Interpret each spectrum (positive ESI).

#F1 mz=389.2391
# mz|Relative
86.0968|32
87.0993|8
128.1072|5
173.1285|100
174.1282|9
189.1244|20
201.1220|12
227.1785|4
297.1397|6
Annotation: C17H33N4O6+; most likely C17H32N4O6 as [M+H]+. No structure assigned. Likely class: Polypeptides. Confidence 0.97. It comes off at 174 s.
Fragment ions: 201.1220 = C9H17N2O3+ (C8H16N2O3 lost) | 189.1244 = C11H15N3+• | 173.1285 = C8H17N2O2+ | 128.1072 = C7H14NO+ | 86.0968 = C5H12N+
Possible structures for C17H32N4O6 [M+H]+ (probability): CC(C)CC(NC(=O)C(N)CO)C(=O)NC(CC(C)C)C(=O)NCC(=O)O (in silico): 0.12 | CCC(C)C(NC(=O)C(N)CO)C(=O)NC(CC(C)C)C(=O)NCC(=O)O (in silico): 0.03 | other: 0.85

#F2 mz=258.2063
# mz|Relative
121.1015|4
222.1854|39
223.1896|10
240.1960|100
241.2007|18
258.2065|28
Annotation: C14H28NO3+; most likely C14H27NO3 as [M+H]+. No structure assigned. Confidence 0.93. It comes off at 177 s.
Fragment ions: 258.2065 = precursor | 240.1960 = C14H26NO2+ (H2O lost) | 222.1854 = C14H24NO+ (2 H2O lost)
Possible structures for C14H27NO3 [M+H]+ (probability): CC1NC(CCCCCCCC(=O)O)CCC1O: 0.21 | other: 0.79

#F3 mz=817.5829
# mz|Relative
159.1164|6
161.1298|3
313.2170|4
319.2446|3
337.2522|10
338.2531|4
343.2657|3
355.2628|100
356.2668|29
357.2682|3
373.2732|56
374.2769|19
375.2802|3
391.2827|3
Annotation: The ion is C48H81O10+. Likely class: Steroids and steroid derivatives. Confidence 1.00. It comes off at 287 s.
Fragment ions: 373.2732 = C24H37O3+ | 355.2628 = C24H35O2+ | 337.2522 = C24H33O+ | 159.1164 = C12H15+
Possible structures for C24H40O5 [2M+H]+ (probability): cholic acid, CC(CCC(=O)O)C1CCC2C3C(O)CC4CC(O)CCC4(C)C3CC(O)C12C: 0.30 | other: 0.70

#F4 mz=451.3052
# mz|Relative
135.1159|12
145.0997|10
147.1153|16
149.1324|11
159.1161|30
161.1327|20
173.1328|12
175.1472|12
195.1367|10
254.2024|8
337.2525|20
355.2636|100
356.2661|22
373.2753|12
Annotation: C26H43O6+; most likely C26H42O6 as [M+H]+. No structure assigned. Likely class: Steroids and steroid derivatives. Confidence 0.94. It comes off at 310 s.
Fragment ions: 355.2636 = C24H35O2+ (C2H8O4 lost) | 337.2525 = C24H33O+ (C2H10O5 lost) | 195.1367 = C12H19O2+ | 175.1472 = C13H19+ | 161.1327 = C12H17+ | 159.1161 = C12H15+ | 149.1324 = C11H17+ | 147.1153 = C11H15+ | 145.0997 = C11H13+ | 135.1159 = C10H15+

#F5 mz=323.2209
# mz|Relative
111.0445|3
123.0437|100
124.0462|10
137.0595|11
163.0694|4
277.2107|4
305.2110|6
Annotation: Tentative composition C19H31O4+. Confidence 0.73. It comes off at 354 s.
Fragment ions: 305.2110 = C19H29O3+ (H2O lost) | 137.0595 = C8H9O2+ (C11H22O2 lost) | 123.0437 = C7H7O2+

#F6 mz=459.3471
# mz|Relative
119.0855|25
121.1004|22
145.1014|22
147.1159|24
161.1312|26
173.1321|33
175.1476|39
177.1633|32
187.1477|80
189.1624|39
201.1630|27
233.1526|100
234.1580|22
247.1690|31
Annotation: C29H47O4+; most likely C29H46O4 as [M+H]+. No structure assigned. Likely class: Prenol lipids. Confidence 0.97. It comes off at 360 s.
Fragment ions: 247.1690 = C16H23O2+ | 233.1526 = C15H21O2+ | 201.1630 = C15H21+ | 189.1624 = C14H21+ | 187.1477 = C14H19+ | 177.1633 = C13H21+ | 175.1476 = C13H19+ | 173.1321 = C13H17+ | 161.1312 = C12H17+ | 147.1159 = C11H15+ | 145.1014 = C11H13+ | 121.1004 = C9H13+ | 119.0855 = C9H11+

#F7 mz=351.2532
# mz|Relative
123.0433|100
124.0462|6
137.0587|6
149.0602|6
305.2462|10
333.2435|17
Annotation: Best formula C21H34O4 as [M+H]+; not identified further. It comes off at 389 s.
Fragment ions: 305.2462 = C20H33O2+ (CH2O2 lost) | 137.0587 = C8H9O2+ | 123.0433 = C7H7O2+

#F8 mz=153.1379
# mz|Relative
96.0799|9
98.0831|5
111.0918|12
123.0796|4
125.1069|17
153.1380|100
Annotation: The ion is C9H17N2+. Likely class: Azepanes. Confidence 1.00. It comes off at 731 s.
Fragment ions: 153.1380 = precursor | 125.1069 = C7H13N2+ (C2H4 lost) | 111.0918 = C6H11N2+ (C3H6 lost) | 96.0799 = C6H10N+ (C3H7N lost)

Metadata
Organism: Mus musculus
Mass spectrometer: maXis
Study design: Untargeted LC-MS/MS metabolomics of mouse samples in a study of e-cigarette vapor exposure.
Sample metadata: extract: methanol; method: C18 reversed-phase UHPLC, positive mode, maXis Impact
Dataset: SEED - - E-cig
